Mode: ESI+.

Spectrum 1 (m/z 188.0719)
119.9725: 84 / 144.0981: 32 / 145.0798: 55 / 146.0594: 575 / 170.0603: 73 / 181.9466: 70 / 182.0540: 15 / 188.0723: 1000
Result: Composition C11H10NO2+; not identified further. Confidence 1.00. RT 52 s.
Peak assignments: m/z 188.0723 precursor; m/z 170.0603 C11H8NO+ (H2O lost); m/z 146.0594 C9H8NO+ (C2H2O lost)

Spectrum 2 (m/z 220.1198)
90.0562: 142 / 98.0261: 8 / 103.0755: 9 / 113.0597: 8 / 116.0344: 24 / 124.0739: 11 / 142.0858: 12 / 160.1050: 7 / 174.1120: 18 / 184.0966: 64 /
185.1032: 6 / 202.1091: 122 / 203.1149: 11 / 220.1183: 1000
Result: pantothenic acid, C9H17NO5, [M+H]+, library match (level 2). SMILES CC(C)(CO)C(O)C(=O)NCCC(=O)O. RT 49 s.
Peak assignments: m/z 220.1183 precursor; m/z 202.1091 C9H16NO4+ (H2O lost); m/z 184.0966 C9H14NO3+ (2 H2O lost); m/z 174.1120 C8H16NO3+ (CH2O2 lost); m/z 116.0344 C4H6NO3+ (*C(=O)NCCC(=O)O); m/z 103.0755 C5H11O2+ (*C(O)C(C)(C)CO); m/z 90.0562 C3H8NO2+

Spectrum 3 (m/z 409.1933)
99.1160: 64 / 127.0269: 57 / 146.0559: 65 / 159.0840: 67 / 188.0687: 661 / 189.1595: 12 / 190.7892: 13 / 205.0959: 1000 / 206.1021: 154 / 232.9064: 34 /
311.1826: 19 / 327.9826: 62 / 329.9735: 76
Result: Composition C22H25N4O4+; not identified further. Confidence 0.99. RT 69 s.
Peak assignments: m/z 188.0687 C6H10N3O4+; m/z 146.0559 C4H8N3O3+; m/z 99.1160 C7H15+
Chance of each structure for C11H12N2O2 [2M+H]+: 0.30 Tryptophan, NC(Cc1c[nH]c2ccccc12)C(=O)O; 0.70 none of these

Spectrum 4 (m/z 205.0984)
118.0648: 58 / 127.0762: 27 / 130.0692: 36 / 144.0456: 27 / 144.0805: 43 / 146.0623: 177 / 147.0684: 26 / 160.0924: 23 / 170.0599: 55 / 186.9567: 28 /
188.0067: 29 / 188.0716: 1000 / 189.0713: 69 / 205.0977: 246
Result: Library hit: Tryptophan; C11H12N2O2; [M+H]+; NC(Cc1c[nH]c2ccccc12)C(=O)O. Ambiguous: O=C(O)CNCc1c[nH]c2ccccc12 fits too. RT 52 s.
Peak assignments: m/z 205.0977 precursor; m/z 188.0716 C11H10NO2+ (NH3 lost); m/z 170.0599 C11H8NO+ (H2O + NH3 lost); m/z 146.0623 C9H8NO+ (C2H5NO lost); m/z 144.0805 C10H10N+ (CH3NO2 lost); m/z 118.0648 C8H8N+ (C3H5NO2 lost)

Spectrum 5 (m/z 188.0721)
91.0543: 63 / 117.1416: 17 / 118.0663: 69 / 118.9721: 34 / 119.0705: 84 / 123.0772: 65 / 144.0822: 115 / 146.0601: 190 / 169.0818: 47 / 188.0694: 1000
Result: Composition C11H10NO2+; not identified further. Confidence 1.00. RT 53 s.
Peak assignments: m/z 188.0694 precursor; m/z 146.0601 C9H8NO+ (C2H2O lost); m/z 144.0822 C10H10N+ (CO2 lost); m/z 118.0663 C8H8N+ (C3H2O2 lost); m/z 91.0543 C7H7+ (C4H3NO2 lost)

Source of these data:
Source: Homo sapiens
Acquired on: maXis
Preparation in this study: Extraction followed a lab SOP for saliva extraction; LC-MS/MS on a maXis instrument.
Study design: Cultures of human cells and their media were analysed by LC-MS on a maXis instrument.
Run details: method: maXis; material: cell culture
Data set: Human cell cultures
